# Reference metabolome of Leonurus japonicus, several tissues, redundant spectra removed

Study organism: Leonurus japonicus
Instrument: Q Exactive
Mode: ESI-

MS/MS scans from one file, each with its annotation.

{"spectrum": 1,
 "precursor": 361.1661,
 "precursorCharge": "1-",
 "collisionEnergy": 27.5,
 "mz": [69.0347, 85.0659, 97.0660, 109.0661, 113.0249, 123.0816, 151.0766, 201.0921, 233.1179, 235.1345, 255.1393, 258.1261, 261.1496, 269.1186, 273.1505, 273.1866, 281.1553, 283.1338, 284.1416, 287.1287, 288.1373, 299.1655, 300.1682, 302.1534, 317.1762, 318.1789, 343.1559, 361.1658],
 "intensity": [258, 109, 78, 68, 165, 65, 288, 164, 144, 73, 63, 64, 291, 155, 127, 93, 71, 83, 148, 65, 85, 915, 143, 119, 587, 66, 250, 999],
 "ann": ["C4H5O-", "C5H9O-", "C6H9O-", "C7H9O-", "C5H5O3-", "C8H11O-", "C9H11O2-", "C13H13O2-", "C14H17O3-", "C14H19O3-", "C17H19O2-", "", "C16H21O3-", "C17H17O3- (C3H8O3 lost)", "C17H21O3- (C3H4O3 lost)", "C18H25O2- (C2O4 lost)", "C19H21O2- (CH4O4 lost)", "C18H19O3- (C2H6O3 lost)", "C18H20O3-•", "C17H19O4- (C3H6O2 lost)", "", "C19H23O3- (CH2O3 lost)", "", "C18H22O4-•", "C19H25O4- (CO2 lost)", "", "C20H23O5- (H2O lost)", "C20H25O6- (precursor)"]}
Annotation: C20H25O6-; most likely C20H26O6 as [M-H]-. No structure assigned.

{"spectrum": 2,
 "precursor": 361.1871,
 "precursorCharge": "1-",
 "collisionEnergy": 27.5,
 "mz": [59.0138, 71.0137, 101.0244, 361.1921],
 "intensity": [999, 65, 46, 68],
 "ann": ["C2H3O2-", "C3H3O2-", "C4H5O3-", ""]}
Annotation: The ion is C17H29O8-.

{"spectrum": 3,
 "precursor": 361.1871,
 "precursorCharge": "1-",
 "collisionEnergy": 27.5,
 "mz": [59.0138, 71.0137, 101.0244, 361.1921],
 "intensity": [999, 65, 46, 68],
 "ann": ["C2H3O2-", "C3H3O2-", "C4H5O3-", ""]}
Annotation: The ion is C17H29O8-.

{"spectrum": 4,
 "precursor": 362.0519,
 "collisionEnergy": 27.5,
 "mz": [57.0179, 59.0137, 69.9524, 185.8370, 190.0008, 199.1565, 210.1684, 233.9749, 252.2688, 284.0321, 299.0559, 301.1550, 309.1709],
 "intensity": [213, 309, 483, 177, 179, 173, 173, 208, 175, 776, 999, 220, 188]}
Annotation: No confident match or formula.

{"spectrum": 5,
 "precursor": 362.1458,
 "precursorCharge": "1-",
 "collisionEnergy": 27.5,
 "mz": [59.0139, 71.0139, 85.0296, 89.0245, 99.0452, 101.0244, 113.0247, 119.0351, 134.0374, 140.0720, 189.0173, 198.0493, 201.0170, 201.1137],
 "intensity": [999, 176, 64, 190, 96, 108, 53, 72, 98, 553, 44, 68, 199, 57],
 "ann": ["C2H3O2-", "C3H3O2-", "C4H5O2-", "C3H5O3-", "C5H7O2-", "C4H5O3-", "C5H5O3-", "C4H7O4-", "", "C7H10NO2-", "", "", "", "C10H17O4-"]}
Annotation: The ion is C15H24NO9-.

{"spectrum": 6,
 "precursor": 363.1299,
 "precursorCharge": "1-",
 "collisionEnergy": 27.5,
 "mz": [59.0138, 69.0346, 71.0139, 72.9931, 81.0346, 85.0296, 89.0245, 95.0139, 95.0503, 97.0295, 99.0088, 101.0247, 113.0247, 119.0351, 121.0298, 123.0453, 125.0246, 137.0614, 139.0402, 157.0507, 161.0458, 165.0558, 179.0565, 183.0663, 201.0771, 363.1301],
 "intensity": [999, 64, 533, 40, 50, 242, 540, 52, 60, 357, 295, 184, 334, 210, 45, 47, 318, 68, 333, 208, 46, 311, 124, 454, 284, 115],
 "ann": ["C2H3O2-", "C4H5O-", "C3H3O2-", "C2HO3-", "C5H5O-", "C4H5O2-", "C3H5O3-", "C5H3O2-", "C6H7O-", "C5H5O2-", "C4H3O3-", "C4H5O3-", "C5H5O3-", "C4H7O4-", "C7H5O2-", "C7H7O2-", "C6H5O3-", "C8H9O2-", "C7H7O3-", "C7H9O4-", "C6H9O5-", "C9H9O3-", "C6H11O6-", "C9H11O4-", "C9H13O5-", "C15H23O10- (precursor)"]}
Annotation: C15H23O10-; most likely C15H24O10 as [M-H]-. No structure assigned.

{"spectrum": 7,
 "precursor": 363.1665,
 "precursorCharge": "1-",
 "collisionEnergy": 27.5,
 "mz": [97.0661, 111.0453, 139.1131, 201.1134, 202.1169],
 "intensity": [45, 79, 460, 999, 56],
 "ann": ["C6H9O-", "C6H7O2-", "C9H15O-", "C10H17O4-", ""]}
Annotation: The ion is C16H27O9-.

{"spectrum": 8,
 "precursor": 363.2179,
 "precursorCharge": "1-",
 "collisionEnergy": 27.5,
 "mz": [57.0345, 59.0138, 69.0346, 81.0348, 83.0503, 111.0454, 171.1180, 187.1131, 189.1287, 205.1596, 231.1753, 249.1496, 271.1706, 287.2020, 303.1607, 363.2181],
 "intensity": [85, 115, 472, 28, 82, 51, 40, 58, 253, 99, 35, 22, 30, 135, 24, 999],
 "ann": ["C3H5O-", "C2H3O2-", "C4H5O-", "C5H5O-", "C5H7O-", "C6H7O2-", "C13H15-", "C13H15O-", "C13H17O-", "C14H21O-", "C16H23O-", "C15H21O3-", "C18H23O2- (C3H8O3 lost)", "C19H27O2- (C2H4O3 lost)", "C18H23O4- (C3H8O lost)", "C21H31O5- (precursor)"]}
Annotation: C21H31O5-; most likely C21H32O5 as [M-H]-. No structure assigned.

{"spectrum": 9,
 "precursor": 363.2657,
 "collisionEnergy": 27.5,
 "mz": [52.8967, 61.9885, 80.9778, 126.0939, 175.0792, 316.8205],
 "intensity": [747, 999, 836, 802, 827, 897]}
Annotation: No confident match or formula.

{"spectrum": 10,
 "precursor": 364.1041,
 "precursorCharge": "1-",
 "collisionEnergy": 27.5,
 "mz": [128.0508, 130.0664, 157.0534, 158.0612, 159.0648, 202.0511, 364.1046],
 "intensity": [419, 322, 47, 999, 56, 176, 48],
 "ann": ["C9H6N-", "C9H8N-", "", "C10H8NO-", "", "C11H8NO3-", "C17H18NO8- (precursor)"]}
Annotation: C17H18NO8-; most likely C17H19NO8 as [M-H]-. No structure assigned.

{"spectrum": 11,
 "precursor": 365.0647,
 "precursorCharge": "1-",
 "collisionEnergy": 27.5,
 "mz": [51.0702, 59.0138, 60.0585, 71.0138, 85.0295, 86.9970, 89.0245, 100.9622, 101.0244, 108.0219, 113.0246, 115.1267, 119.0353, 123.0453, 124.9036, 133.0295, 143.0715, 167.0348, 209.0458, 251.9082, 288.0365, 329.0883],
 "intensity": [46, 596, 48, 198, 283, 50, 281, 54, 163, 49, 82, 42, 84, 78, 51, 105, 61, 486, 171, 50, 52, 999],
 "ann": ["", "C2H3O2-", "", "C3H3O2-", "C4H5O2-", "", "C3H5O3-", "", "C4H5O3-", "", "C5H5O3-", "", "C4H7O4-", "C7H7O2-", "", "C8H5O2-", "C7H11O3-", "C8H7O4-", "C10H9O5-", "", "", "C14H17O9- (HCl lost)"]}
Annotation: C14H18ClO9-; most likely C14H18O9 as [M+Cl]-. No structure assigned.
Chance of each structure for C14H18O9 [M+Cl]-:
  10% COc1cc(C(=O)OCC2OC(O)C(O)C(O)C2O)ccc1O
  90% not listed

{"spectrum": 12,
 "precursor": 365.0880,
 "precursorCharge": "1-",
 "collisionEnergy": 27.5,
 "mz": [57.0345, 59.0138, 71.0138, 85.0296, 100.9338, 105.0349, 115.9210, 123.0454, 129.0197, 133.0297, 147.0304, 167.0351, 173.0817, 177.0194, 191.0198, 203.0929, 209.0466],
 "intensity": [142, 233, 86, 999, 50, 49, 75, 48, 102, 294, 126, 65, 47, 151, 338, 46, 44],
 "ann": ["C3H5O-", "C2H3O2-", "C3H3O2-", "C4H5O2-", "", "C7H5O-", "", "C7H7O2-", "C5H5O4-", "C8H5O2-", "C5H7O5-", "C8H7O4-", "", "C9H5O4-", "C6H7O7-", "", "C10H9O5-"]}
Annotation: Tentative composition C17H17O9-.

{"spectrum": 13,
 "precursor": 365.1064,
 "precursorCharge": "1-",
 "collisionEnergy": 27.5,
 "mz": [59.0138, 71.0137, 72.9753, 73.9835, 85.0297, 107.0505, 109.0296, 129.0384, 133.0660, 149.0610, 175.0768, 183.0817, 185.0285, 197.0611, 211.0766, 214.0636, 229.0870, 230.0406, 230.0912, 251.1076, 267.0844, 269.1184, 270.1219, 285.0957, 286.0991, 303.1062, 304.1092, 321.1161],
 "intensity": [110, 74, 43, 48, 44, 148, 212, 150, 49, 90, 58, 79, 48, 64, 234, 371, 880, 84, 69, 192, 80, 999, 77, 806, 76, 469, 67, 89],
 "ann": ["C2H3O2-", "C3H3O2-", "C2HOS-", "", "C4H5O2-", "C7H7O-", "C6H5O2-", "C6H9OS-", "C9H9O-", "C9H9O2-", "C11H11O2-", "C13H11O-", "C8H9O3S-", "C13H9O2-", "C14H11O2-", "C13H10O3-•", "C14H13O3-", "", "", "C17H15O2-", "C17H15OS- (CH6O5 lost)", "C17H17O3- (CH4O3S lost)", "", "C17H17O2S- (CH4O4 lost)", "", "C17H19O3S- (CH2O3 lost)", "", "C17H21O4S- (CO2 lost)"]}
Annotation: Level 4: C18H22O6S | [M-H]-.

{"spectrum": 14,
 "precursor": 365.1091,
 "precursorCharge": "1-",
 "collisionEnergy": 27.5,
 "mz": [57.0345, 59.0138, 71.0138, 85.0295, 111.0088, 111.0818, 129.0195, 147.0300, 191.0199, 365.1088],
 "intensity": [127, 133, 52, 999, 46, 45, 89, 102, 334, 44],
 "ann": ["C3H5O-", "C2H3O2-", "C3H3O2-", "C4H5O2-", "C5H3O3-", "C7H11O-", "C5H5O4-", "C5H7O5-", "C6H7O7-", "C14H21O11- (precursor)"]}
Annotation: C14H21O11-; most likely C14H22O11 as [M-H]-. No structure assigned.

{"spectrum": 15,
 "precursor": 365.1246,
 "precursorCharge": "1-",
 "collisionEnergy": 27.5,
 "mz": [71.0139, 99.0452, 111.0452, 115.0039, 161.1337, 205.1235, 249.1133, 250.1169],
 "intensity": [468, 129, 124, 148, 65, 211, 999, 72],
 "ann": ["C3H3O2-", "C5H7O2-", "C6H7O2-", "C4H3O4-", "C12H17-", "C13H17O2-", "C14H17O4-", ""]}
Annotation: Level 4: C18H22O8 | [M-H]-.

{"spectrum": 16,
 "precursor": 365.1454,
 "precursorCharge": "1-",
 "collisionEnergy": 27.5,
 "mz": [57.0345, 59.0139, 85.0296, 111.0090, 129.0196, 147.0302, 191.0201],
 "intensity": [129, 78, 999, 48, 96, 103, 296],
 "ann": ["C3H5O-", "C2H3O2-", "C4H5O2-", "C5H3O3-", "C5H5O4-", "C5H7O5-", "C6H7O7-"]}
Annotation: The ion is C15H25O10-.

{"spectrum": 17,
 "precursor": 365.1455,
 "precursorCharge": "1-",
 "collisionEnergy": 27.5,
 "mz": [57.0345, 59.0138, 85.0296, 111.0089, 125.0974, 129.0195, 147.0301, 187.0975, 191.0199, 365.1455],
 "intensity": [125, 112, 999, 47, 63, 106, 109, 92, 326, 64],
 "ann": ["C3H5O-", "C2H3O2-", "C4H5O2-", "C5H3O3-", "C8H13O-", "C5H5O4-", "C5H7O5-", "C9H15O4-", "C6H7O7-", "C15H25O10- (precursor)"]}
Annotation: C15H25O10-; most likely C15H26O10 as [M-H]-. No structure assigned.

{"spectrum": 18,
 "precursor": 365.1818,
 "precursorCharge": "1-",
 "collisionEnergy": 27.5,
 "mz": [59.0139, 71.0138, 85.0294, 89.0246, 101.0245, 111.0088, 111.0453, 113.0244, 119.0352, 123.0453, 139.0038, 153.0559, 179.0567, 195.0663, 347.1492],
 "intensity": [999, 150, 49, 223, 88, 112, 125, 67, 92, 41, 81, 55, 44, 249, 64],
 "ann": ["C2H3O2-", "C3H3O2-", "C4H5O2-", "C3H5O3-", "C4H5O3-", "C5H3O3-", "C6H7O2-", "C5H5O3-", "C4H7O4-", "C7H7O2-", "", "C8H9O3-", "C6H11O6-", "C10H11O4-", ""]}
Annotation: The ion is C16H29O9-.

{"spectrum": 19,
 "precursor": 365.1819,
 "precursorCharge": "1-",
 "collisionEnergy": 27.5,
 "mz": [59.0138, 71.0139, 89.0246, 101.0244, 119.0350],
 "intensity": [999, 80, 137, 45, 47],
 "ann": ["C2H3O2-", "C3H3O2-", "C3H5O3-", "C4H5O3-", "C4H7O4-"]}
Annotation: The ion is C16H29O9-. Likely class: Fatty Acyls.

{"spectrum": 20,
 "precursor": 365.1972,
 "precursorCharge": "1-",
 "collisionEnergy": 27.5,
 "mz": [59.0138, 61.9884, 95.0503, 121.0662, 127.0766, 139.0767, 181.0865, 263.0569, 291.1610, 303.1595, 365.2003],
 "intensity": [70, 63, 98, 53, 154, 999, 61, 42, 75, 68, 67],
 "ann": ["C2H3O2-", "", "C6H7O-", "C8H9O-", "C7H11O2-", "C8H11O2-", "C10H13O3-", "", "C17H23O4- (C3H6O2 lost)", "", "C20H29O6- (precursor)"]}
Annotation: C20H29O6-; most likely C20H30O6 as [M-H]-. No structure assigned.
Chance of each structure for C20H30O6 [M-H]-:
  31% Botcinins D, CCCCC(O)C=CC(=O)OC1C(C)OC2(C)C=C(C)C(=O)OC2C1C
  7% CCOC(=O)C=C(C)CC1OCC(CC=O)C2OC3(CCCCC3)OC12
  62% not listed

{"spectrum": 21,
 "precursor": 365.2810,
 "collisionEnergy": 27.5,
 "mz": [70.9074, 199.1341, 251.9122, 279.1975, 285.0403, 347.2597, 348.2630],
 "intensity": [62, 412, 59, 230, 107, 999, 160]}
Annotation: No annotation.

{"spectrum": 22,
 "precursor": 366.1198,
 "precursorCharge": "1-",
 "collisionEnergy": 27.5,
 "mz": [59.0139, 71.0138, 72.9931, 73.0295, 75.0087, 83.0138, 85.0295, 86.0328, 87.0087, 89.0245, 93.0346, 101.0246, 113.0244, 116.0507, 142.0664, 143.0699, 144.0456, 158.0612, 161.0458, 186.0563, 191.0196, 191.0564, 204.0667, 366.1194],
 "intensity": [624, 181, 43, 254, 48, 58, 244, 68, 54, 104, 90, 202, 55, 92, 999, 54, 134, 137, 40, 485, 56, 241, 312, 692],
 "ann": ["C2H3O2-", "C3H3O2-", "C2HO3-", "C3H5O2-", "C2H3O3-", "C4H3O2-", "C4H5O2-", "", "C3H3O3-", "C3H5O3-", "C6H5O-", "C4H5O3-", "C5H5O3-", "C8H6N-", "C10H8N-", "", "C9H6NO-", "C10H8NO-", "C6H9O5-", "C11H8NO2-", "C6H7O7-", "C7H11O6-", "C11H10NO3-", "C17H20NO8- (precursor)"]}
Annotation: C17H20NO8-; most likely C17H21NO8 as [M-H]-. No structure assigned. Likely class: Indoles and derivatives.
Chance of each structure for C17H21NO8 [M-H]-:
  22% O=C(O)C(Cc1c[nH]c2ccccc12)OC1OC(CO)C(O)C(O)C1O (in silico)
  5% O=C(OC1OC(CO)C(O)C(O)C1O)C(O)Cc1cc2ccccc2[nH]1
  73% not listed
